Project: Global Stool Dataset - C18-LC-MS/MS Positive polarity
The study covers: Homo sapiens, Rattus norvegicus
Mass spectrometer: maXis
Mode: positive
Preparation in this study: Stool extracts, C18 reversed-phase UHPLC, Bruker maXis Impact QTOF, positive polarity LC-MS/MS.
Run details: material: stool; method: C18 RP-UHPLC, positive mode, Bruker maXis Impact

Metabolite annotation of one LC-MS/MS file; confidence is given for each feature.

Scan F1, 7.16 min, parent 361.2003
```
287.1262/100 "C17H19O4+"
241.1208/51 "C16H17O2+"
297.1838/34 "C20H25O2+"
191.1059/34 "C12H15O2+"
242.1283/27 "C16H18O2+•"
325.1804/26 "C21H25O3+"
269.1170/24
288.1292/17
199.0728/16
243.1356/15 "C16H19O2+"
```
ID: Likely formula C21H28O5 ([M+H]+, ion C21H29O5+). Confidence 0.95.
Candidates for C21H28O5 [M+H]+, with the chance of each: CCCC(O)Cc1cc(O)c2c(c1)OC(C)(C)C1CCC(C(=O)O)=CC21 (9%) | CCCCC(O)c1cc(O)c2c(c1)OC(C)(C)C1CCC(C(=O)O)=CC21 (6%) | C=C(C)C1CCC(C(=O)O)=CC1c1c(O)cc(CCC(O)CC)cc1O (4%) | CCC(O)CCc1cc(O)c2c(c1)OC(C)(C)C1CCC(C(=O)O)=CC21 (in silico) (4%) | something else (77%)

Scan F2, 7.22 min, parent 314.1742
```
169.0641/100 "C12H9O+"
141.0687/80 "C11H9+"
197.0580/35 "C13H9O2+"
229.0855/30 "C14H13O3+"
131.0481/17 "C9H7O+"
103.0543/15 "C8H7+"
201.0905/14 "C13H13O2+"
170.0669/11
186.0645/11
142.0722/7
```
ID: Ion formula C19H24NO3+; adduct and structure open. Confidence 1.00.

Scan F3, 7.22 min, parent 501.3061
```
501.3060/100 "C27H41N4O5+ (precursor)"
327.1953/73 "C21H27O3+"
299.2014/43 "C20H27O2+"
328.1968/17
193.1206/14
300.2032/13
271.1309/12 "C17H19O3+"
231.1383/11 "C15H19O2+"
158.0913/9 "C6H12N3O2+"
175.1190/9 "C6H15N4O2+"
```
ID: Likely formula C27H40N4O5 ([M+H]+, ion C27H41N4O5+). Confidence 0.92.
Candidates for C27H40N4O5 [M+H]+, with the chance of each: CCCCCc1cc(O)c2c(c1)OC(C)(C)C1CCC(C(=O)NC(CCCNC(=N)N)C(=O)O)=CC21 (in silico) (15%) | something else (85%)

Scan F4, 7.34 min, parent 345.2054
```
327.1955/100 "C21H27O3+"
285.1476/53 "C18H21O3+"
271.1313/51 "C17H19O3+"
215.1064/50 "C14H15O2+"
257.1524/49 "C17H21O2+"
191.1059/45 "C12H15O2+"
175.1114/44 "C12H15O+"
137.0590/36 "C8H9O2+"
201.0907/34 "C13H13O2+"
328.2001/31
```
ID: Ion formula C21H29O4+; adduct and structure open. Confidence 0.99.

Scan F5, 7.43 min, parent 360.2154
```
222.1114/100 "C12H16NO3+"
194.1164/62 "C11H16NO2+"
342.2043/28 "C21H28NO3+"
300.1586/24 "C18H22NO3+"
223.1138/21
244.0967/14 "C14H14NO3+"
224.1265/13 "C12H18NO3+"
269.1172/12
226.0856/11
324.1931/11 "C21H26NO2+"
```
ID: Ion formula C21H30NO4+; adduct and structure open. Confidence 0.90.

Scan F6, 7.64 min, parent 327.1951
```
309.1830/100 "C21H25O2+"
285.1829/88 "C19H25O2+"
189.0904/81 "C12H13O2+"
267.1381/31 "C18H19O2+"
286.1875/24
190.0935/24
231.1377/24 "C15H19O2+"
203.1037/22
215.1057/22 "C14H15O2+"
241.1181/22
```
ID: Ion formula C21H27O3+; adduct and structure open. Confidence 1.00.

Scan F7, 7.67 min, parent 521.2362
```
327.1949/100 "C21H27O3+"
345.2041/90 "C21H29O4+"
299.1997/51 "C20H27O2+"
328.1977/26
193.1216/23 "C12H17O2+"
313.2146/18 "C21H29O2+"
300.2028/16
346.2090/15
217.1220/12 "C14H17O2+"
235.1661/9
```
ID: Likely formula C27H36O10 ([M+H]+, ion C27H37O10+). Confidence 0.92.
Candidates for C27H36O10 [M+H]+, with the chance of each: CCCCCc1cc(O)c2c(c1)OC(C)(C)C1CCC(C(=O)OC3OC(C(=O)O)C(O)C(O)C3O)=CC21 (25%) | CCCCCc1cc(OC2OC(C(=O)O)C(O)C(O)C2O)c2c(c1)OC(C)(C)C1CCC(C(=O)O)=CC21 (5%) | something else (70%)

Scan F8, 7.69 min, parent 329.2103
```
245.1531/100 "C16H21O2+"
269.1528/23 "C18H21O2+"
246.1561/18
193.1221/13 "C12H17O2+"
217.1212/12 "C14H17O2+"
187.0747/10 "C12H11O2+"
188.0820/8
311.1993/8 "C21H27O2+"
199.0747/8 "C13H11O2+"
285.1836/8 "C19H25O2+"
```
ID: Ion formula C21H29O3+; adduct and structure open. Confidence 1.00.

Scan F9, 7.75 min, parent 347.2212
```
311.1996/100 "C21H27O2+"
193.1218/55 "C12H17O2+"
173.0956/44 "C12H13O+"
223.1117/44
217.1202/39 "C14H17O2+"
269.1526/38 "C18H21O2+"
145.1000/34 "C11H13+"
241.1210/30
131.0856/30 "C10H11+"
293.1894/28 "C21H25O+"
```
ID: Likely formula C21H30O4 ([M+H]+, ion C21H31O4+). Confidence 0.92.
Candidates for C21H30O4 [M+H]+, with the chance of each: Cannabitriol, CCCCCc1cc(O)c2c(c1)OC(C)(C)C1=C2C(O)C(C)(O)CC1 (11%) | CCCCCc1cc(O)c2c(c1)OC(C)(C)C1=C2CC(C)(O)C(O)C1 (9%) | 8,11-Dihydroxytetrahydrocannabinol, CCCCCc1cc(O)c2c(c1)OC(C)(C)C1CC(O)C(CO)=CC21 (4%) | something else (76%)

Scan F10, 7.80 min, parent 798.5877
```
391.2843/100 "C24H39O4+"
373.2733/75 "C24H37O3+"
413.2655/42 "C26H37O4+"
355.2630/40 "C24H35O2+"
392.2867/28
309.2571/20 "C23H33+"
374.2763/18
337.2512/9 "C24H33O+"
356.2673/9
605.3956/8
```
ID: Ion formula C48H80NO8+; adduct and structure open. This ion alone may not settle the call. Confidence 0.97.

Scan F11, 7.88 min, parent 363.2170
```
193.1212/100 "C12H17O2+"
299.1993/90 "C20H27O2+"
187.0741/87 "C12H11O2+"
297.1839/62 "C20H25O2+"
327.1930/46 "C21H27O3+"
345.2053/45 "C21H29O4+"
257.1529/43 "C17H21O2+"
343.1887/39
271.1651/30
217.1196/28
```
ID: Ion formula C21H31O5+; adduct and structure open. Confidence 0.95.

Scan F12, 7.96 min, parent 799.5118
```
411.2508/100
413.2659/40
412.2536/24
414.2681/8
371.2573/4 "C24H35O3+"
373.2722/4
391.2837/4
429.2623/3
```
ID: Ion formula C48H72NaO8+; adduct and structure open. Class: Steroids and steroid derivatives. Confidence 1.00.

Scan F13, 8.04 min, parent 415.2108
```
119.0854/100 "C9H11+"
135.0811/23
107.0849/20 "C8H11+"
120.0889/15
400.1925/13
171.1171/11 "C13H15+"
356.1725/11
332.1345/10
253.2038/10
133.0999/10 "C10H13+"
```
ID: Ion formula C24H31O6+; adduct and structure open. Confidence 0.94.

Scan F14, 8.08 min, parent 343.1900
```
245.1530/100 "C16H21O2+"
283.1320/36 "C18H19O3+"
246.1567/20
213.0536/11 "C13H9O3+"
187.0745/8 "C12H11O2+"
188.0833/7
284.1346/7
301.1435/6 "C18H21O4+"
169.0633/6 "C12H9O+"
257.1510/5
```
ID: Ion formula C21H27O4+; adduct and structure open. Confidence 0.96.

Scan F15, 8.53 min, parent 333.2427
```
191.1065/100 "C12H15O2+"
149.0589/18 "C9H9O2+"
173.0958/13 "C12H13O+"
137.0594/13 "C8H9O2+"
192.1094/13
145.1009/11 "C11H13+"
209.1175/9 "C12H17O3+"
259.1688/7 "C17H23O2+"
163.0750/6 "C10H11O2+"
135.0437/5 "C8H7O2+"
```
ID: Likely formula C21H32O3 ([M+H]+, ion C21H33O3+). Confidence 0.77.
Candidates for C21H32O3 [M+H]+, with the chance of each: CCC(O)CCc1cc(O)c(CC=C(C)CCC=C(C)C)c(O)c1 (in silico) (9%) | CC(C)=CCCC(C)=CCc1c(O)cc(CCCCCO)cc1O (5%) | CCC(O)CCc1cc(O)c2c(c1)OC1(C)CCCC(C)(C)C1C2 (in silico) (3%) | something else (83%)

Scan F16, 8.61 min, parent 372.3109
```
372.3116/100 "C21H42NO4+ (precursor)"
144.1008/28 "C7H14NO2+"
313.2372/22 "C18H33O4+"
211.2050/14 "C14H27O+"
355.2630/7
95.0838/6
161.1300/5
119.0838/5
171.1132/5
215.1807/5
```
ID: Ion formula C21H42NO4+; adduct and structure open. Confidence 0.96.

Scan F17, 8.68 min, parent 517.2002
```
396.1632/100
397.1651/29
499.1917/25 "C22H22F3N10O+"
368.1670/24
414.1738/21
471.1948/21 "C21H22F3N10+"
424.1570/13
398.1637/10
500.1914/8
369.1718/7
```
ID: Formula only (level 4): C22H23F3N10O2, [M+H]+.

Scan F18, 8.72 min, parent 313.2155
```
193.1217/100 "C12H17O2+"
245.1539/60 "C16H21O2+"
123.0437/28 "C7H7O2+"
201.0890/27
137.0611/23
313.2191/17
194.1254/15
247.1688/13 "C16H23O2+"
191.1058/12 "C12H15O2+"
246.1615/11 "C16H22O2+•"
```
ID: Ion formula C21H29O2+; adduct and structure open. Confidence 0.97.
Candidates, with the chance of each: 6beta-hydroxycannabidiol, C=C(C)C1CC(O)C(C)=CC1c1c(O)cc(CCCCC)cc1O as [M+H-H2O]+ (8%) | C=C(C)C1CCC(C)=CC1c1c(O)cc(CCC=CC)cc1O as [M+H]+ (5%) | C=CCCCc1cc(O)c(C2C=C(C)CCC2C(=C)C)c(O)c1 as [M+H]+ (4%) | something else (83%)

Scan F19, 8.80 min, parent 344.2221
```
222.1118/100 "C12H16NO3+"
301.1671/48 "C18H23NO3+•"
244.0974/45 "C14H14NO3+"
194.1168/38 "C11H16NO2+"
327.1956/27 "C21H27O3+"
312.1720/22 "C20H24O3+•"
302.1754/20 "C18H24NO3+"
223.1152/13
253.1227/13
326.2122/12 "C21H28NO2+"
```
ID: Likely formula C21H29NO3 ([M+H]+, ion C21H30NO3+). Confidence 0.95.
Candidates for C21H29NO3 [M+H]+, with the chance of each: C=C(C)C1CCC(C)=CC1c1c(O)cc(CCCCC)c(N=O)c1O (42%) | something else (58%)

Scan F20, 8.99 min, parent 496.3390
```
184.0721/100 "C5H15NO4P+"
313.2719/48 "C19H37O3+"
155.0096/14 "C3H8O5P+"
314.2768/11
173.0189/10
257.2496/7
124.9983/6
396.1638/6
378.1508/6
326.2678/5 "C19H36NO3+"
```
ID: Ion formula C24H51NO7P+; adduct and structure open. Confidence 0.99.

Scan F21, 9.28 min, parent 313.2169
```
217.1218/100 "C14H17O2+"
257.1526/55 "C17H21O2+"
193.1217/44 "C12H17O2+"
231.1373/42 "C15H19O2+"
233.1529/28 "C15H21O2+"
219.1362/18 "C14H19O2+"
271.1681/18 "C18H23O2+"
313.2160/17 "C21H29O2+ (precursor)"
163.0744/16 "C10H11O2+"
218.1252/15
```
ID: Ion formula C21H29O2+; adduct and structure open. Confidence 0.95.
Candidates for C21H30O3 [M+H-H2O]+, with the chance of each: 11-Hydroxy-THC, CCCCCc1cc(O)c2c(c1)OC(C)(C)C1CCC(CO)=CC21 (31%) | 7-Hydroxycannabidiol, C=C(C)C1CCC(CO)=CC1c1c(O)cc(CCCCC)cc1O (14%) | Cannabielsoin, C=C(C)C1CCC(C)(O)C2Oc3cc(CCCCC)cc(O)c3C12 (12%) | 6beta-hydroxycannabidiol, C=C(C)C1CC(O)C(C)=CC1c1c(O)cc(CCCCC)cc1O (9%) | CCCCCc1cc(O)c2c(c1)OC(C)(CC(O)C=C(C)C)C=C2 (6%) | something else (28%)

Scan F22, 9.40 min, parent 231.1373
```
174.0663/100 "C11H10O2+•"
231.1362/49 "C15H19O2+ (precursor)"
175.0716/21
173.0596/4 "C11H9O2+"
113.9619/4
131.0502/3
145.0622/3
159.0491/3
188.0809/3
152.0348/3
```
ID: Ion formula C15H19O2+; adduct and structure open. Possibly formed in the source. Confidence 0.98.

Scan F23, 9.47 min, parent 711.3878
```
367.1879/100
368.1911/22
369.1994/12
364.1774/9
345.2055/8 "C21H29O4+"
364.6801/6
327.1944/5 "C21H27O3+"
385.1963/4
419.1757/3
365.1801/3
```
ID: Ion formula C42H56NaO8+; adduct and structure open. Class: Prenol lipids. Confidence 0.98.

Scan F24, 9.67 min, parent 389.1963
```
353.1751/100 "C22H25O4+"
325.1796/57 "C21H25O3+"
370.1835/45
371.1855/36 "C22H27O5+"
328.1358/26
219.1010/25 "C13H15O3+"
250.0894/23
354.1779/18
326.1834/13
283.1327/11 "C18H19O3+"
```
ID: Likely formula C22H28O6 ([M+H]+, ion C22H29O6+). Confidence 0.92.
Candidates for C22H28O6 [M+H]+, with the chance of each: C=C(C)C1CCC(C)=CC1c1c(O)cc(CCCCC(=O)O)c(C(=O)O)c1O (7%) | CCCCCc1cc2c(c(O)c1C(=O)O)C1C=C(C(=O)O)CCC1C(C)(C)O2 (in silico) (4%) | C=C(C)C1CCC(C(=O)O)=CC1c1c(O)cc(CCCCC)c(C(=O)O)c1O (in silico) (3%) | something else (86%)

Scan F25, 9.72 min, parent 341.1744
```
253.0851/100 "C16H13O3+"
271.0967/71 "C16H15O4+"
209.0953/63 "C15H13O+"
341.1733/52 "C21H25O4+ (precursor)"
227.1043/47
323.1628/47 "C21H23O3+"
181.0996/38 "C14H13+"
281.1519/36 "C19H21O2+"
194.0726/35 "C14H10O+•"
191.0838/35 "C15H11+"
```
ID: Ion formula C21H25O4+; adduct and structure open. Confidence 0.99.

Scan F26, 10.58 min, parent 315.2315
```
193.1217/100 "C12H17O2+"
123.0436/40 "C7H7O2+"
259.1697/28 "C17H23O2+"
135.1166/16 "C10H15+"
233.1510/16
194.1245/14
217.1216/14 "C14H17O2+"
231.1392/14
315.2315/13 "C21H31O2+ (precursor)"
207.1367/12 "C13H19O2+"
```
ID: Likely formula C21H30O2 ([M+H]+, ion C21H31O2+). Confidence 0.95.
Candidates for C21H30O2 [M+H]+, with the chance of each: Cannabidiol, C=C(C)C1CCC(C)=CC1c1c(O)cc(CCCCC)cc1O (17%) | delta9-Tetrahydrocannabinol, CCCCCc1cc(O)c2c(c1)OC(C)(C)C1CCC(C)=CC21 (15%) | Abnormal cannabidiol, C=C(C)C1CCC(C)=CC1c1c(O)cc(O)cc1CCCCC (8%) | Isotetrahydrocannabinol, C=C(C)C1CCC2(C)CC1c1c(O)cc(CCCCC)cc1O2 (6%) | CC=CC1CCC(C)=CC1c1c(O)cc(CCCCC)cc1O (4%) | something else (50%)

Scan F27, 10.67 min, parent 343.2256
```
219.1009/100 "C13H15O3+"
220.1020/20
343.2250/14 "C22H31O3+ (precursor)"
135.0421/10
210.0935/7
325.1765/7
159.1153/7 "C12H15+"
176.0942/7
163.0351/6
175.0328/6
```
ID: Ion formula C22H31O3+; adduct and structure open. Confidence 0.99.
Candidates for C22H32O4 [M+H-H2O]+, with the chance of each: Cannabigerolic acid, CCCCCc1cc(O)c(CC=C(C)CCC=C(C)C)c(O)c1C(=O)O (10%) | something else (90%)

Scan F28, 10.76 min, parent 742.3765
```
742.3767/100 "C42H50F2N5O5+ (precursor)"
740.3613/33
724.3624/24 "C42H48F2N5O4+"
673.3091/19 "C42H41F2N3O3+•"
700.3198/13
309.1926/12
329.2056/10
714.3934/10
726.3681/10
674.3154/9
```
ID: Level 4: C42H49F2N5O5 | [M+H]+.

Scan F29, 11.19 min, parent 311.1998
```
223.1101/100 "C16H15O+"
208.0878/32 "C15H12O+•"
222.1038/31 "C16H14O+•"
195.1152/31 "C15H15+"
311.1993/28 "C21H27O2+ (precursor)"
241.1205/27 "C16H17O2+"
293.1893/25 "C21H25O+"
205.0995/25
219.1136/21
237.1254/15 "C17H17O+"
```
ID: [M+H]+ of C21H26O2: Cannabinol, CCCCCc1cc(O)c2c(c1)OC(C)(C)c1ccc(C)cc1-2, or an isomer much like it. Confidence 0.90.
Candidates for C21H26O2 [M+H]+, with the chance of each: Cannabinol, CCCCCc1cc(O)c2c(c1)OC(C)(C)c1ccc(C)cc1-2 (22%) | 2,4,6-trimethyl-3-pentyl-6H-benzo[c]chromen-1-ol, CCCCCc1c(C)c(O)c2c(c1C)OC(C)c1ccccc1-2 (7%) | something else (71%)

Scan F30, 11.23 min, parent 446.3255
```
136.0752/100 "C8H10NO+"
165.0540/59 "C9H9O3+"
182.0815/40 "C9H12NO3+"
123.0429/18 "C7H7O2+"
165.0884/16
135.1177/14
147.0443/13 "C9H7O2+"
121.0991/11
166.0545/11
303.1804/11
```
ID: Tentative: FA 18:1 amide of tyrosine (C27H43NO4, [M+H]+).
